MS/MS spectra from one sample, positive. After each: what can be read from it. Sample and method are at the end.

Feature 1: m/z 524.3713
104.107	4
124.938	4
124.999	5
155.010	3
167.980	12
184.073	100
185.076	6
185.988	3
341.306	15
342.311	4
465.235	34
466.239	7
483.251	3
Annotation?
Fragments are those of a lysophosphatidylcholine. Mass fits LPC 18:0, C26H54NO7P, as [M+H]+. Elutes at 7.6 min.
Fragment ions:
104.107: C5H14NO+
124.999: C2H6O4P+
341.306: C21H41O3+ loss of C5H14NO4P

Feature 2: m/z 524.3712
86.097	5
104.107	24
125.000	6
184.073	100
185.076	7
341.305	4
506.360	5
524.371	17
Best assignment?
Lipid: LPC 18:0 (C26H54NO7P, [M+H]+). The spectrum gives chain length, not branching or attachment site. Elutes at 7.7 min.
Fragment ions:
86.097: C5H12N+
104.107: C5H14NO+
125.000: C2H6O4P+
341.305: C21H41O3+ loss of C5H14NO4P
506.360: C26H53NO6P+ loss of H2O
524.371: C26H55NO7P+ precursor

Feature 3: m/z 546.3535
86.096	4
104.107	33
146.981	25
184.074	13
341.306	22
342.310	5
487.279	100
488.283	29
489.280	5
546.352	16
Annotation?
C26H54NO7P, seen as [M+Na]+: LPC 18:0. Compound class: lysophosphatidylcholine. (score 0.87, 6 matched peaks). Elutes at 7.7 min.
Fragment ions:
86.096: C5H12N+
104.107: C5H14NO+
146.981: C2H5NaO4P+
341.306: C24H39N+•
487.279: C23H45NaO7P+ loss of C3H9N
546.352: C26H54NNaO7P+ precursor

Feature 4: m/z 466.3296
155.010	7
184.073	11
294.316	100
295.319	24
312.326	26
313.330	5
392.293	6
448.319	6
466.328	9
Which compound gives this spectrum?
Likely formula C23H48NO6P ([M+H]+, ion C23H49NO6P+). Likely class: Glycerophospholipids. (p = 0.98). Elutes at 7.8 min.
Fragment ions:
155.010: C3H8O5P+
294.316: C20H40N+ loss of C3H9O6P
312.326: C20H42NO+ loss of C3H7O5P
392.293: C20H43NO4P+ loss of C3H6O2
448.319: C23H47NO5P+ loss of H2O
466.328: C23H49NO6P+ precursor
Chance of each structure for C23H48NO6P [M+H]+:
CCCCCCCCC=CCCCCCCCCNCCOP(=O)(O)OCC(O)CO (in silico) (0.09)
none of these (0.91)

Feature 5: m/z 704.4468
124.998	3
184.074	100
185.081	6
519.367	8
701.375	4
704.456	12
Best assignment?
No confident match or formula. Elutes at 8.0 min.

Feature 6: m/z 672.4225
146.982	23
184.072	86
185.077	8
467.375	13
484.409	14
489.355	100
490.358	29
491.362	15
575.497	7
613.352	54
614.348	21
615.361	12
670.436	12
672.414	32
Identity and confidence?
Lipid PC 25:1;O (C33H64NO9P, [M+Na]+); chains and positions are not fixed. (p = 0.96). Elutes at 8.1 min.
Fragment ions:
146.982: C2H5NaO4P+
467.375: C31H49NO2+•
615.361: C30H57NaO9P+ loss of C3H7N
672.414: C33H64NNaO9P+ precursor

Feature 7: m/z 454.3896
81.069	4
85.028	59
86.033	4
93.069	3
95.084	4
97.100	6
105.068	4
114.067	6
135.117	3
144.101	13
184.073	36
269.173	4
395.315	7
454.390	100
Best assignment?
Level 3: CAR 20:1 | C27H51NO4 | [M+H]+. Elutes at 8.3 min.
Fragment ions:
81.069: C6H9+
85.028: C4H5O2+
93.069: C7H9+
135.117: C10H15+
144.101: C7H14NO2+
269.173: C15H25O4+ loss of C12H27N
395.315: C24H43O4+ loss of C3H9N
454.390: C27H52NO4+ precursor

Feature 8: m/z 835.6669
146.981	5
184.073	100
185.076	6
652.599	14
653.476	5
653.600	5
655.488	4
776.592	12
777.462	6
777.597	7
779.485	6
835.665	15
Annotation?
Ion formula C47H93N2NaO6P+; adduct and structure open. Likely class: Sphingolipids. (p = 0.95). Elutes at 9.1 min.
Fragment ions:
146.981: C2H5NaO4P+
652.599: C42H79NNaO2+ loss of C5H14NO4P
776.592: C44H84NNaO6P+ loss of C3H9N
835.665: C47H93N2NaO6P+ precursor

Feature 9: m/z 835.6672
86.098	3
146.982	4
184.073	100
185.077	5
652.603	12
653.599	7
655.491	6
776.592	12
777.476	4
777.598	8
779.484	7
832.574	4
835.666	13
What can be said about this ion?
Ion formula C47H93N2NaO6P+; adduct and structure open. Likely class: Sphingolipids. (p = 0.95). Elutes at 9.2 min.
Fragment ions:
652.603: C44H78NO2+ loss of C3H15NNaO4P
776.592: C44H84NNaO6P+ loss of C3H9N
835.666: C47H93N2NaO6P+ precursor

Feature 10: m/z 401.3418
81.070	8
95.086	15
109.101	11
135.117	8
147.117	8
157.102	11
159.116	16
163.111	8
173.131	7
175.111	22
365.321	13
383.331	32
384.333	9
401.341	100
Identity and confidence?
Likely formula C27H44O2 ([M+H]+, ion C27H45O2+). Likely class: Steroids and steroid derivatives. (p = 0.95). Elutes at 9.6 min.
Fragment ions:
81.070: C6H9+
95.086: C7H11+
109.101: C8H13+
135.117: C10H15+
147.117: C11H15+
157.102: C12H13+
159.116: C12H15+
163.111: C11H15O+
173.131: C13H17+
175.111: C12H15O+
365.321: C27H41+ loss of 2 H2O
383.331: C27H43O+ loss of H2O
401.341: C27H45O2+ precursor
Chance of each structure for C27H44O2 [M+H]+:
7-Oxocholesterol, CC(C)CCCC(C)C1CCC2C3C(=O)C=C4CC(O)CCC4(C)C3CCC12C (0.30)
CC(C)CCCC(C)C1CCC2C3C(C=O)=C4CC(O)CCC4(C)C3CCC12C (0.05)
alfacalcidol, C=C1C(=CC=C2CCCC3(C)C2CCC3C(C)CCCC(C)C)CC(O)CC1O (0.05)
none of these (0.60)

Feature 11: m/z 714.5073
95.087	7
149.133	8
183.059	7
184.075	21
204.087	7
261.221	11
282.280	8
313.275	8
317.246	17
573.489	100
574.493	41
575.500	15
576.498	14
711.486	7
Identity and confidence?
Ion formula C39H73NO8P+; adduct and structure open. Likely class: Glycerophospholipids. (p = 1.00). Elutes at 9.6 min.
Fragment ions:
149.133: C11H17+
204.087: C8H14NO5+
261.221: C18H29O+
317.246: C21H33O2+
573.489: C37H65O4+ loss of C2H8NO4P
575.500: C37H67O4+ loss of C2H6NO4P

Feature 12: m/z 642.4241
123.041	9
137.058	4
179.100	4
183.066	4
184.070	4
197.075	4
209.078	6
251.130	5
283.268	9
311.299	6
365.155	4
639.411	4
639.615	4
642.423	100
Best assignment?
Not annotated. Elutes at 9.6 min.

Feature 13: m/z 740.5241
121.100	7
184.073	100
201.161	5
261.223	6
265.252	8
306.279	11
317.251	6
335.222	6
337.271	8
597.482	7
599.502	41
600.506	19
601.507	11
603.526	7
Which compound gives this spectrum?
Ion formula C41H75NO8P+; adduct and structure open. Likely class: Glycerophospholipids. (p = 0.95). Elutes at 9.6 min.
Fragment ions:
121.100: C9H13+
265.252: C18H33O+
306.279: C20H36NO+
335.222: C20H31O4+
599.502: C39H67O4+ loss of C2H8NO4P

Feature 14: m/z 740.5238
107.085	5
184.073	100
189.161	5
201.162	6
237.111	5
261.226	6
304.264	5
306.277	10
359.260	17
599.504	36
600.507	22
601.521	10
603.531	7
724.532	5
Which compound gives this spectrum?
Ion formula C41H75NO8P+; adduct and structure open. Likely class: Glycerophospholipids. (p = 0.99). Elutes at 9.7 min.
Fragment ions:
107.085: C8H11+
237.111: C13H17O4+
304.264: C20H34NO+
359.260: C26H33N+•
599.504: C39H67O4+ loss of C2H8NO4P

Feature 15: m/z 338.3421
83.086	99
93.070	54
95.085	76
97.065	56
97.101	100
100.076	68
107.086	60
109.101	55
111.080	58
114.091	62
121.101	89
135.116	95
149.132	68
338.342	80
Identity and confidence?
Ion formula C22H44NO+; adduct and structure open. Likely class: Fatty Acyls. (p = 1.00). Elutes at 9.9 min.
Fragment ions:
83.086: C6H11+
93.070: C7H9+
95.085: C7H11+
97.065: C6H9O+
97.101: C7H13+
100.076: C5H10NO+
107.086: C8H11+
109.101: C8H13+
111.080: C7H11O+
114.091: C6H12NO+
121.101: C9H13+
135.116: C10H15+
149.132: C11H17+ loss of C11H27NO
338.342: C22H44NO+ precursor

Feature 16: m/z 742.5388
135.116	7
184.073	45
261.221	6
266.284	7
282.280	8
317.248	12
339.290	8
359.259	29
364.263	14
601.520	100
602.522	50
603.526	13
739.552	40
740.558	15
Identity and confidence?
Ion formula C41H77NO8P+; adduct and structure open. Likely class: Glycerophospholipids. (p = 0.99). Elutes at 10.2 min.
Fragment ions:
135.116: C10H15+
261.221: C18H29O+
266.284: C18H36N+
317.248: C21H33O2+
339.290: C21H39O3+
359.259: C23H35O3+
364.263: C25H34NO+
601.520: C39H69O4+ loss of C2H8NO4P

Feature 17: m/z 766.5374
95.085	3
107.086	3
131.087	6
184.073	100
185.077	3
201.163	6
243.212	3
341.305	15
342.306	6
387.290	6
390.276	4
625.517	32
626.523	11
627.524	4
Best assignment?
Ion formula C43H77NO8P+; adduct and structure open. Likely class: Glycerophospholipids. (p = 0.99). Elutes at 10.2 min.
Fragment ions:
201.163: C15H21+
341.305: C21H41O3+
387.290: C25H39O3+
625.517: C41H69O4+ loss of C2H8NO4P

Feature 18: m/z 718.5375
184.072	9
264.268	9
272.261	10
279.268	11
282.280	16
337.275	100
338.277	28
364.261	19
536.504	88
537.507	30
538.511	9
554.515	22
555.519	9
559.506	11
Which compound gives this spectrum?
Ion formula C39H77NO8P+; adduct and structure open. Likely class: Glycerophospholipids. (p = 0.92). Elutes at 10.2 min.
Fragment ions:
264.268: C18H34N+
279.268: C19H35O+
282.280: C18H36NO+
364.261: C18H39NO4P+
536.504: C34H66NO3+ loss of C5H11O5P
554.515: C34H68NO4+ loss of C5H9O4P
559.506: C37H67O3+ loss of C2H10NO5P

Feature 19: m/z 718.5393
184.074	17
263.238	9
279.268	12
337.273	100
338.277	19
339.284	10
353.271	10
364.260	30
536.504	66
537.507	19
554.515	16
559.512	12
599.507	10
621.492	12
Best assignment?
Ion formula C39H77NO8P+; adduct and structure open. Likely class: Glycerophospholipids. (p = 0.92). Elutes at 10.2 min.
Fragment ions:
279.268: C19H35O+
337.273: C21H37O3+
364.260: C18H39NO4P+
536.504: C34H66NO3+ loss of C5H11O5P
554.515: C34H68NO4+ loss of C5H9O4P

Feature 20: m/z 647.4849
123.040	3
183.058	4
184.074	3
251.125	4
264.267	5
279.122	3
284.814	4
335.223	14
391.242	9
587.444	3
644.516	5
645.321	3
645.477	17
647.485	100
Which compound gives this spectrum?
Unknown. Elutes at 10.5 min.

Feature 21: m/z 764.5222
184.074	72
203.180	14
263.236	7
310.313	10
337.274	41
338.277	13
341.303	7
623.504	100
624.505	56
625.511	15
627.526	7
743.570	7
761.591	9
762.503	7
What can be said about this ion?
Ion formula C43H75NO8P+; adduct and structure open. Likely class: Glycerophospholipids. (p = 1.00). Elutes at 10.6 min.
Fragment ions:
263.236: C18H31O+
337.274: C21H37O3+
341.303: C21H41O3+
623.504: C41H67O4+ loss of C2H8NO4P

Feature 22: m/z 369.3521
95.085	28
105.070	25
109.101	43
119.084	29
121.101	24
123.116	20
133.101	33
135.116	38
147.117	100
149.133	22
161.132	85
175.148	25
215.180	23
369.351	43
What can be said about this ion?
Ion formula C27H45+; adduct and structure open. Likely class: Steroids and steroid derivatives. (p = 1.00). Elutes at 11.2 min.
Fragment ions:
95.085: C7H11+
105.070: C8H9+
109.101: C8H13+
121.101: C9H13+
123.116: C9H15+
133.101: C10H13+
135.116: C10H15+
147.117: C11H15+
149.133: C11H17+
161.132: C12H17+
175.148: C13H19+ loss of C14H26
215.180: C16H23+ loss of C11H22
369.351: C27H45+ precursor

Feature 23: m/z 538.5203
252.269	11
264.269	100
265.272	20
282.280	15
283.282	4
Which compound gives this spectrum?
Lipid: Cer 18:1;O2/16:0 (C34H67NO3, [M+H]+). Double-bond positions are not determined. Elutes at 11.5 min.
Fragment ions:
252.269: C17H34N+
264.269: C18H34N+
282.280: C18H36NO+

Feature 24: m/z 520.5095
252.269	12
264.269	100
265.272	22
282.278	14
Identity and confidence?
Level 3: Cer 18:1;O2/16:0 | C34H67NO3 | [M+H-H2O]+. Elutes at 11.5 min.
Fragment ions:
252.269: C17H34N+
264.269: C18H34N+
282.278: C18H36NO+

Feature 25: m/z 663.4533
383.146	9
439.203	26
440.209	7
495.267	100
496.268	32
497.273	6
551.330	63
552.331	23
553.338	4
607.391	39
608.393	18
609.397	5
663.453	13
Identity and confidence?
Level 2: Tris(2,4-di-tert-butylphenyl)phosphate | C42H63O4P | [M+H]+ | CC(C)(C)c1ccc(OP(=O)(Oc2ccc(C(C)(C)C)cc2C(C)(C)C)Oc2ccc(C(C)(C)C)cc2C(C)(C)C)c(C(C)(C)C)c1. (Organic acids and derivatives / Organic phosphoric acids and derivatives). Elutes at 12.0 min.
Fragment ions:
439.203: C26H32O4P+
495.267: C30H40O4P+ loss of C12H24
607.391: C38H56O4P+ loss of C4H8
663.453: C42H64O4P+ precursor

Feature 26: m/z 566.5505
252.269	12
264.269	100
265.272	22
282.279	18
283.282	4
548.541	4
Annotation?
Lipid: Cer 18:1;O2/18:0 (C36H71NO3, [M+H]+). Elutes at 12.3 min.
Fragment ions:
252.269: C17H34N+
264.269: C18H34N+
282.279: C18H36NO+
548.541: C36H70NO2+ loss of H2O

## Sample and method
Source given for the study: food metagenome
Acquired on: maXis
Preparation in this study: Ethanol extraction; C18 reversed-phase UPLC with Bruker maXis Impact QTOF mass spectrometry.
Sample metadata: method: C18 RP-UPLC, Bruker maXis Impact QTOF; material: food; extract: ethanol
Study: ONR - Human Diet - QTOF
